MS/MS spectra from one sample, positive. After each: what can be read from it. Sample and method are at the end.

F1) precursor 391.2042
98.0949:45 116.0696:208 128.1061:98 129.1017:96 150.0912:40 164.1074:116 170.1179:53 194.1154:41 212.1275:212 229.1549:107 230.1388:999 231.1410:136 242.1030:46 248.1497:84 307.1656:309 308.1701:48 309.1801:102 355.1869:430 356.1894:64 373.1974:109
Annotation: C17H31N2O8+; most likely C17H30N2O8 as [M+H]+. No structure assigned. Estimated probability 0.93. RT = 1.8 min.
Ranked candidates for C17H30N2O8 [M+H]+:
CC(C)CC(NCC(=O)C(O)C(O)C(O)CO)C(=O)N1CCCC1C(=O)O (in silico): 0.17
CCC(C)C(NCC(=O)C(O)C(O)C(O)CO)C(=O)N1CCCC1C(=O)O (in silico): 0.03
something else: 0.80
Annotated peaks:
98.0949: C6H12N+
116.0696: C5H10NO2+
128.1061: C7H14NO+
129.1017: C6H13N2O+
150.0912: C9H12NO+
164.1074: C10H14NO+
170.1179: C9H16NO2+
194.1154: C11H16NO2+ (C6H15NO6 lost)
212.1275: C11H18NO3+ (C6H13NO5 lost)
229.1549: C11H21N2O3+ (C6H10O5 lost)
230.1388: C11H20NO4+ (C6H11NO4 lost)
248.1497: C11H22NO5+ (C6H9NO3 lost)
307.1656: C16H23N2O4+ (CH8O4 lost)
309.1801: C16H25N2O4+ (CH6O4 lost)
355.1869: C17H27N2O6+ (2 H2O lost)
373.1974: C17H29N2O7+ (H2O lost)

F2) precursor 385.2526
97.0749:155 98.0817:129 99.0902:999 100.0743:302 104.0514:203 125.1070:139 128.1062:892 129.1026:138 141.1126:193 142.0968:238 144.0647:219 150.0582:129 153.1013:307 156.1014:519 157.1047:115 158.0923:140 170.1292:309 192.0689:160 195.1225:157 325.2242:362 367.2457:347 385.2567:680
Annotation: C17H33N6O4+; most likely C17H32N6O4 as [M+H]+. No structure assigned. Class: Carboxylic acids and derivatives. Estimated probability 0.96. RT = 1.9 min.
Annotated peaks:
97.0749: C5H9N2+
99.0902: C5H11N2+
100.0743: C5H10NO+
125.1070: C7H13N2+
128.1062: C7H14NO+
129.1026: C6H13N2O+
141.1126: C6H13N4+
142.0968: C6H12N3O+
144.0647: C6H10NO3+
153.1013: C8H13N2O+
156.1014: C8H14NO2+
158.0923: C6H12N3O2+
195.1225: C9H15N4O+ (C8H18N2O3 lost)
325.2242: C16H29N4O3+ (CH4N2O lost)
367.2457: C17H31N6O3+ (H2O lost)
385.2567: C17H33N6O4+ precursor

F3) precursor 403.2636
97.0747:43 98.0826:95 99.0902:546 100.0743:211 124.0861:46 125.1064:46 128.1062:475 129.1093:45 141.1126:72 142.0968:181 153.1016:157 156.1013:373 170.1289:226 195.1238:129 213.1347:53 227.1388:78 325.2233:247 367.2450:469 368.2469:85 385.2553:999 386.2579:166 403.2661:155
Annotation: The ion is C17H35N6O5+. Another ion of the same compound would help confirm this. Estimated probability 0.92. RT = 2.1 min.
Annotated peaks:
97.0747: C5H9N2+
99.0902: C5H11N2+
100.0743: C5H10NO+
124.0861: C6H10N3+
125.1064: C7H13N2+
128.1062: C7H14NO+
141.1126: C6H13N4+
142.0968: C6H12N3O+
153.1016: C8H13N2O+
156.1013: C8H14NO2+
170.1289: C8H16N3O+
227.1388: C11H19N2O3+ (C6H16N4O2 lost)
325.2233: C16H29N4O3+ (CH6N2O2 lost)
367.2450: C17H31N6O3+ (2 H2O lost)
385.2553: C17H33N6O4+ (H2O lost)
403.2661: C17H35N6O5+ precursor

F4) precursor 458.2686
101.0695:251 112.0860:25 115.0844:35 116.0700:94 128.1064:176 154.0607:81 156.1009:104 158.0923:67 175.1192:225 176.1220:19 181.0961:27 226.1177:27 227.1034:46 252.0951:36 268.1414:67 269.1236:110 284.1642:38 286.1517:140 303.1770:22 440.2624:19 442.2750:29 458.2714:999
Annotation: C19H36N7O6+; most likely C19H35N7O6 as [M+H]+. No structure assigned. Estimated probability 0.98. RT = 2.2 min.
Annotated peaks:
101.0695: C4H9N2O+
112.0860: C5H10N3+
116.0700: C5H10NO2+
128.1064: C7H14NO+
154.0607: C6H8N3O2+
156.1009: C8H14NO2+
158.0923: C6H12N3O2+
181.0961: C9H13N2O2+
226.1177: C10H16N3O3+
269.1236: C11H17N4O4+ (C8H19N3O2 lost)
440.2624: C19H34N7O5+ (H2O lost)
458.2714: C19H36N7O6+ precursor

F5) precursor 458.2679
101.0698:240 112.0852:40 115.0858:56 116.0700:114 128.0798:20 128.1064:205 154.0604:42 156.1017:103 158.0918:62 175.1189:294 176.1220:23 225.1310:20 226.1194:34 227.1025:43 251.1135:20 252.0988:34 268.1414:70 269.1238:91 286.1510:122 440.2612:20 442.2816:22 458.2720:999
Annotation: C19H36N7O6+; most likely C19H35N7O6 as [M+H]+. No structure assigned. Class: Polypeptides. Estimated probability 0.99. RT = 2.2 min.
Annotated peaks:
101.0698: C4H9N2O+
112.0852: C5H10N3+
115.0858: C5H11N2O+
116.0700: C5H10NO2+
128.1064: C7H14NO+
154.0604: C6H8N3O2+
156.1017: C8H14NO2+
158.0918: C6H12N3O2+
175.1189: C6H15N4O2+
440.2612: C19H34N7O5+ (H2O lost)
458.2720: C19H36N7O6+ precursor

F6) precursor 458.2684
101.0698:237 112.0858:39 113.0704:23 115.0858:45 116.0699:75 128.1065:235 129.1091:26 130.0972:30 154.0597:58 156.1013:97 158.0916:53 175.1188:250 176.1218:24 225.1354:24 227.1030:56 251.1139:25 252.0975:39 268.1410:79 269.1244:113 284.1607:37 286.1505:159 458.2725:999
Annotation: C19H36N7O6+; most likely C19H35N7O6 as [M+H]+. No structure assigned. Class: Polypeptides. Estimated probability 0.99. RT = 2.2 min.
Annotated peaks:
101.0698: C4H9N2O+
112.0858: C5H10N3+
113.0704: C5H9N2O+
115.0858: C5H11N2O+
116.0699: C5H10NO2+
128.1065: C7H14NO+
130.0972: C5H12N3O+
154.0597: C6H8N3O2+
156.1013: C8H14NO2+
158.0916: C6H12N3O2+
175.1188: C6H15N4O2+
458.2725: C19H36N7O6+ precursor

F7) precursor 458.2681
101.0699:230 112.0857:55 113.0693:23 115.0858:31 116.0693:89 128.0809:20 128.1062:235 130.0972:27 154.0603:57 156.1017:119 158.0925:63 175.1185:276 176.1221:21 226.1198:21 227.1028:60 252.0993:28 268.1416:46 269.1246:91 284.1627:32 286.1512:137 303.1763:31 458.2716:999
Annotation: C19H36N7O6+; most likely C19H35N7O6 as [M+H]+. No structure assigned. Class: Polypeptides. Estimated probability 0.99. RT = 2.2 min.
Annotated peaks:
101.0699: C4H9N2O+
112.0857: C5H10N3+
113.0693: C5H9N2O+
115.0858: C5H11N2O+
116.0693: C5H10NO2+
128.0809: C5H10N3O+
128.1062: C7H14NO+
130.0972: C5H12N3O+
154.0603: C6H8N3O2+
156.1017: C8H14NO2+
158.0925: C6H12N3O2+
175.1185: C6H15N4O2+
458.2716: C19H36N7O6+ precursor

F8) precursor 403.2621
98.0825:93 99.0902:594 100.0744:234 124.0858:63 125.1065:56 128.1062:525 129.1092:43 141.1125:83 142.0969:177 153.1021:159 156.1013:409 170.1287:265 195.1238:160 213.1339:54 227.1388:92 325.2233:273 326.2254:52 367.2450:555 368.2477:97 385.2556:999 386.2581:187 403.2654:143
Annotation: The ion is C17H35N6O5+. Another ion of the same compound would help confirm this. Estimated probability 0.90. RT = 2.3 min.
Annotated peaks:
99.0902: C5H11N2+
100.0744: C5H10NO+
124.0858: C6H10N3+
125.1065: C7H13N2+
128.1062: C7H14NO+
141.1125: C6H13N4+
142.0969: C6H12N3O+
153.1021: C8H13N2O+
156.1013: C8H14NO2+
170.1287: C8H16N3O+
213.1339: C9H17N4O2+ (C8H18N2O3 lost)
227.1388: C11H19N2O3+ (C6H16N4O2 lost)
325.2233: C16H29N4O3+ (CH6N2O2 lost)
367.2450: C17H31N6O3+ (2 H2O lost)
385.2556: C17H33N6O4+ (H2O lost)
403.2654: C17H35N6O5+ precursor

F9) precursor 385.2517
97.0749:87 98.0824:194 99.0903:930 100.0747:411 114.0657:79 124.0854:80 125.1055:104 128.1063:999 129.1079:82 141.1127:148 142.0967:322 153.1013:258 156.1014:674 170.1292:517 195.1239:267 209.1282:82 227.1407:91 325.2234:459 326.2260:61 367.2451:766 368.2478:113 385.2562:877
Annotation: C17H33N6O4+; most likely C17H32N6O4 as [M+H]+. No structure assigned. Class: Carboxylic acids and derivatives. Estimated probability 0.99. RT = 2.3 min.
Annotated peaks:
97.0749: C5H9N2+
99.0903: C5H11N2+
100.0747: C5H10NO+
114.0657: C4H8N3O+
124.0854: C6H10N3+
125.1055: C7H13N2+
128.1063: C7H14NO+
141.1127: C6H13N4+
142.0967: C6H12N3O+
153.1013: C8H13N2O+
156.1014: C8H14NO2+
195.1239: C9H15N4O+ (C8H18N2O3 lost)
209.1282: C11H17N2O2+ (C6H16N4O2 lost)
325.2234: C16H29N4O3+ (CH4N2O lost)
367.2451: C17H31N6O3+ (H2O lost)
385.2562: C17H33N6O4+ precursor

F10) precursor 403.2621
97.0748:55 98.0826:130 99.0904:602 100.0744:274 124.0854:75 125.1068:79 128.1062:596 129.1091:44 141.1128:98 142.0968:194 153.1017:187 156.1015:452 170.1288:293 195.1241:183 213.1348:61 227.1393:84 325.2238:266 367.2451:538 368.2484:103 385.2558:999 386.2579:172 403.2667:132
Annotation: The ion is C17H35N6O5+. Another ion of the same compound would help confirm this. Estimated probability 0.91. RT = 2.3 min.
Annotated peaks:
97.0748: C5H9N2+
99.0904: C5H11N2+
100.0744: C5H10NO+
124.0854: C6H10N3+
125.1068: C7H13N2+
128.1062: C7H14NO+
141.1128: C6H13N4+
142.0968: C6H12N3O+
153.1017: C8H13N2O+
156.1015: C8H14NO2+
170.1288: C8H16N3O+
195.1241: C9H15N4O+
325.2238: C16H29N4O3+ (CH6N2O2 lost)
367.2451: C17H31N6O3+ (2 H2O lost)
385.2558: C17H33N6O4+ (H2O lost)
403.2667: C17H35N6O5+ precursor

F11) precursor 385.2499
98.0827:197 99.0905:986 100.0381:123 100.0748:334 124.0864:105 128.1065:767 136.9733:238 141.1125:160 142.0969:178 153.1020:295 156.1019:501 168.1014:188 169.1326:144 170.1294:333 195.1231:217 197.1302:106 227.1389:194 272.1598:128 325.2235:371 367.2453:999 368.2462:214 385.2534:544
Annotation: C17H33N6O4+; most likely C17H32N6O4 as [M+H]+. No structure assigned. Class: Carboxylic acids and derivatives. Estimated probability 0.96. RT = 3.5 min.
Annotated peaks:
99.0905: C5H11N2+
100.0381: C4H6NO2+
100.0748: C5H10NO+
124.0864: C6H10N3+
128.1065: C7H14NO+
141.1125: C6H13N4+
142.0969: C6H12N3O+
153.1020: C8H13N2O+
156.1019: C8H14NO2+
168.1014: C9H14NO2+
169.1326: C9H17N2O+
195.1231: C9H15N4O+ (C8H18N2O3 lost)
227.1389: C11H19N2O3+ (C6H14N4O lost)
272.1598: C12H22N3O4+ (C5H11N3 lost)
325.2235: C16H29N4O3+ (CH4N2O lost)
367.2453: C17H31N6O3+ (H2O lost)
385.2534: C17H33N6O4+ precursor

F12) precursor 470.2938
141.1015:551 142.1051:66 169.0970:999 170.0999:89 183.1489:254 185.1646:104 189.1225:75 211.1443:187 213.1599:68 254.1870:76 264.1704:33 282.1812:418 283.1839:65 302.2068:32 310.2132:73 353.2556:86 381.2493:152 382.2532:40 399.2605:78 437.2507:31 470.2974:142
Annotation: C22H40N5O6+; most likely C22H39N5O6 as [M+H]+. No structure assigned. Class: Polypeptides. Estimated probability 0.97. RT = 4.0 min.
Annotated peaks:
141.1015: C7H13N2O+
169.0970: C8H13N2O2+
183.1489: C10H19N2O+
185.1646: C10H21N2O+
189.1225: C8H17N2O3+
211.1443: C11H19N2O2+
213.1599: C11H21N2O2+
381.2493: C19H33N4O4+ (C3H7NO2 lost)
470.2974: C22H40N5O6+ precursor

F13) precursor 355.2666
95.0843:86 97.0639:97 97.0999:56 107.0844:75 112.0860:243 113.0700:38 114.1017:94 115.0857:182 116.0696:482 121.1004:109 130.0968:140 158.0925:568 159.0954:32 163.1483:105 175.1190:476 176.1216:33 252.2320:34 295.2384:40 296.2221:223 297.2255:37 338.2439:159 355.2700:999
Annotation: Level 3: related to FA 14:1 amide of arginine, with -C2H4 (-28.0313 Da). Formula C18H34N4O3, [M+H]+. Probably C2H4 fewer (chain two carbons shorter); the site is not known. RT = 7.5 min.
Annotated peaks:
95.0843: C7H11+
97.0999: C7H13+
107.0844: C8H11+
112.0860: C5H10N3+
113.0700: C5H9N2O+
114.1017: C5H12N3+
115.0857: C5H11N2O+
116.0696: C5H10NO2+
121.1004: C9H13+
130.0968: C5H12N3O+
158.0925: C6H12N3O2+ (C12H23NO lost)
163.1483: C12H19+ (C6H16N4O3 lost)
175.1190: C6H15N4O2+ (C12H20O lost)
252.2320: C16H30NO+ (C2H5N3O2 lost)
295.2384: C17H31N2O2+ (CH4N2O lost)
296.2221: C17H30NO3+ (CH5N3 lost)
338.2439: C18H32N3O3+ (NH3 lost)
355.2700: C18H35N4O3+ precursor

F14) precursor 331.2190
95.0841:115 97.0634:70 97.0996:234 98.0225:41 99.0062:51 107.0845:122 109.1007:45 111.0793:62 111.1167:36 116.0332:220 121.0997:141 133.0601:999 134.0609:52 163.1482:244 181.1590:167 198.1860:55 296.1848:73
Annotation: C16H31N2O5+; most likely C16H30N2O5 as [M+H]+. No structure assigned. Class: Carboxylic acids and derivatives. Estimated probability 0.99. RT = 7.8 min.
Annotated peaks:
95.0841: C7H11+
97.0634: C6H9O+
97.0996: C7H13+
98.0225: C4H4NO2+
99.0062: C4H3O3+
107.0845: C8H11+
109.1007: C8H13+
111.0793: C7H11O+
116.0332: C4H6NO3+
121.0997: C9H13+
133.0601: C4H9N2O3+ (C12H22O2 lost)
163.1482: C12H19+ (C4H12N2O5 lost)
181.1590: C12H21O+ (C4H10N2O4 lost)
198.1860: C12H24NO+ (C4H7NO4 lost)
296.1848: C16H26NO4+ (H2O + NH3 lost)

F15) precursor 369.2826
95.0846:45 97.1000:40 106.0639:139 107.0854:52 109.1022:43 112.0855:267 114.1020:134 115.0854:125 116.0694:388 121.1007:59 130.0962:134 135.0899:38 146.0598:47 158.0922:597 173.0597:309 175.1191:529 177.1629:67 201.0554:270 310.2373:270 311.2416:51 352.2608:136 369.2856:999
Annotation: C19H37N4O3+; most likely C19H36N4O3 as [M+H]+. No structure assigned. Class: Carboxylic acids and derivatives. Estimated probability 0.95. RT = 8.0 min.
Annotated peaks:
95.0846: C7H11+
97.1000: C7H13+
106.0639: C7H8N+
107.0854: C8H11+
109.1022: C8H13+
112.0855: C5H10N3+
114.1020: C5H12N3+
115.0854: C5H11N2O+
116.0694: C5H10NO2+
121.1007: C9H13+
130.0962: C5H12N3O+
135.0899: C8H11N2+
146.0598: C9H8NO+
158.0922: C6H12N3O2+
173.0597: C11H9O2+ (C8H28N4O lost)
175.1191: C6H15N4O2+ (C13H22O lost)
177.1629: C13H21+ (C6H16N4O3 lost)
201.0554: C12H9O3+ (C7H28N4 lost)
310.2373: C18H32NO3+ (CH5N3 lost)
352.2608: C19H34N3O3+ (NH3 lost)
369.2856: C19H37N4O3+ precursor

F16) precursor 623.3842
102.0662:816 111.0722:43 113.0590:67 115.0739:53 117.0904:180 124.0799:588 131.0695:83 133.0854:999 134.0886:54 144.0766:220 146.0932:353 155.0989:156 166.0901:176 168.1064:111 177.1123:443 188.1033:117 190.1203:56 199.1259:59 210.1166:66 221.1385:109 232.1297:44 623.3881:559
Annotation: Unknown. RT = 8.0 min

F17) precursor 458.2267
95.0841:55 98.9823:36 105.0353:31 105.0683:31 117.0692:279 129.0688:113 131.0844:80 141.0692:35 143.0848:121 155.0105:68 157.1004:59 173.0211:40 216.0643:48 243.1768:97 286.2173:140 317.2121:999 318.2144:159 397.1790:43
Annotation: lysophosphatidylethanolamine; LPE 17:5; C22H36NO7P; [M+H]+. RT = 8.7 min.
Annotated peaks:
95.0841: C7H11+
117.0692: C9H9+
129.0688: C10H9+
131.0844: C10H11+
143.0848: C11H11+
157.1004: C12H13+
286.2173: C19H28NO+ (C3H9O6P lost)
317.2121: C20H29O3+ (C2H8NO4P lost)
397.1790: C20H30O6P+ (C2H7NO lost)

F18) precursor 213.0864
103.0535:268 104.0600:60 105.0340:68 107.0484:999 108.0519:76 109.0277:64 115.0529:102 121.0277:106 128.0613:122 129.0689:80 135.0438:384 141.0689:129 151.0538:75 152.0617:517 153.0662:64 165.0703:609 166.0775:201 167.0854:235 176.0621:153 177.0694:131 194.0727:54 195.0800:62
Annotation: The ion is C14H13O2+. Estimated probability 0.92. RT = 8.8 min.
Annotated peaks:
103.0535: C8H7+ (C6H6O2 lost)
105.0340: C7H5O+ (C7H8O lost)
107.0484: C7H7O+ (C7H6O lost)
109.0277: C6H5O2+ (C8H8 lost)
115.0529: C9H7+ (C5H6O2 lost)
121.0277: C7H5O2+ (C7H8 lost)
129.0689: C10H9+ (C4H4O2 lost)
135.0438: C8H7O2+ (C6H6 lost)
141.0689: C11H9+ (C3H4O2 lost)
151.0538: C12H7+ (C2H6O2 lost)
165.0703: C13H9+ (CH4O2 lost)
167.0854: C13H11+ (CH2O2 lost)
177.0694: C14H9+ (2 H2O lost)
195.0800: C14H11O+ (H2O lost)

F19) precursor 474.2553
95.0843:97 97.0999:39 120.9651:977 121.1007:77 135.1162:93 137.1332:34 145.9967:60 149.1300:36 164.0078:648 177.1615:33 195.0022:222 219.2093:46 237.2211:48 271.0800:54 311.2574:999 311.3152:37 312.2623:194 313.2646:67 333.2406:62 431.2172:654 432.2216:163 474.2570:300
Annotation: C21H42NNaO7P+; most likely C21H42NO7P as [M+Na]+. No structure assigned. Estimated probability 0.97. RT = 9.6 min.
Annotated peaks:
121.1007: C9H13+
135.1162: C10H15+
145.9967: C2H6NNaO3P+
237.2211: C16H29O+
431.2172: C19H37NaO7P+ (C2H5N lost)
474.2570: C21H42NNaO7P+ precursor

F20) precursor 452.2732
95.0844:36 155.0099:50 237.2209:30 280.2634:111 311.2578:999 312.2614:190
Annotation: lysophosphatidylethanolamine; LPE 16:1; C21H42NO7P; [M+H]+. Double-bond position and branching are not determined. RT = 9.8 min.
Annotated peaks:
155.0099: C3H8O5P+
280.2634: C18H34NO+ (C3H9O6P lost)
311.2578: C19H35O3+ (C2H8NO4P lost)

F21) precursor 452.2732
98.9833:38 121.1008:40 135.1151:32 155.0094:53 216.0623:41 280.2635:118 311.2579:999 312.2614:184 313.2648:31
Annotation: LPE 16:1, C21H42NO7P, [M+H]+; lysophosphatidylethanolamine by its class-specific fragments. Double-bond position and branching are not determined. RT = 9.9 min.
Annotated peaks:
155.0094: C3H8O5P+
280.2635: C18H34NO+ (C3H9O6P lost)
311.2579: C19H35O3+ (C2H8NO4P lost)

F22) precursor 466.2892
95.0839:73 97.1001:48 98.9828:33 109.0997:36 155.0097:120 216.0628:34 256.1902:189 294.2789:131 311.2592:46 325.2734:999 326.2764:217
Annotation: [M+H]+ of LPE 17:1, C22H44NO7P (rule-based lipid annotation). RT = 10.2 min.
Annotated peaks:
95.0839: C7H11+
97.1001: C7H13+
155.0097: C3H8O5P+
256.1902: C14H26NO3+
294.2789: C19H36NO+ (C3H9O6P lost)
311.2592: C19H35O3+ (C3H10NO4P lost)
325.2734: C20H37O3+ (C2H8NO4P lost)

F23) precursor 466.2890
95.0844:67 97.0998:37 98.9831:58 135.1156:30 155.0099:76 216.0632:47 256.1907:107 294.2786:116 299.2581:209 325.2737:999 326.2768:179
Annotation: [M+H]+ of LPE 17:1, C22H44NO7P (rule-based lipid annotation). Double-bond position and branching are not determined. RT = 10.2 min.
Annotated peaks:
95.0844: C7H11+
98.9831: H4O4P+
155.0099: C3H8O5P+
256.1907: C14H26NO3+
294.2786: C19H36NO+ (C3H9O6P lost)
299.2581: C18H35O3+ (C4H10NO4P lost)
325.2737: C20H37O3+ (C2H8NO4P lost)

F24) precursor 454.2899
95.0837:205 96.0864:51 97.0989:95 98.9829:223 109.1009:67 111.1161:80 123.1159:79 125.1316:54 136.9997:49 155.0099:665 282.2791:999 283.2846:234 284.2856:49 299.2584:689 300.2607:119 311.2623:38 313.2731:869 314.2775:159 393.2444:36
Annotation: LPE 16:0, C21H44NO7P, [M+H]+; lysophosphatidylethanolamine by its class-specific fragments. RT = 10.5 min.
Annotated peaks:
95.0837: C7H11+
97.0989: C7H13+
98.9829: H4O4P+
109.1009: C8H13+
111.1161: C8H15+
123.1159: C9H15+
125.1316: C9H17+
136.9997: C3H6O4P+
155.0099: C3H8O5P+
282.2791: C18H36NO+ (C3H9O6P lost)
299.2584: C18H35O3+ (C3H10NO4P lost)
313.2731: C19H37O3+ (C2H8NO4P lost)

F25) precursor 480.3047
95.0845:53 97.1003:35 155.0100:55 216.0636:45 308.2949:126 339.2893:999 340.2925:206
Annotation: Lipid: LPE 18:1 (C23H46NO7P, [M+H]+). The chain is known only by its carbons and double bonds. RT = 10.9 min.
Annotated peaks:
95.0845: C7H11+
308.2949: C20H38NO+ (C3H9O6P lost)
339.2893: C21H39O3+ (C2H8NO4P lost)

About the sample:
Organism or sample type: Photorhabdus or Xenorhabdus
Instrument: impact
Preparation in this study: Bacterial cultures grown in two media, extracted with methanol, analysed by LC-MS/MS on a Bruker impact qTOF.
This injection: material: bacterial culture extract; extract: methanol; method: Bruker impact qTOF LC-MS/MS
Title: PhotoXeno Thai screen
Accession: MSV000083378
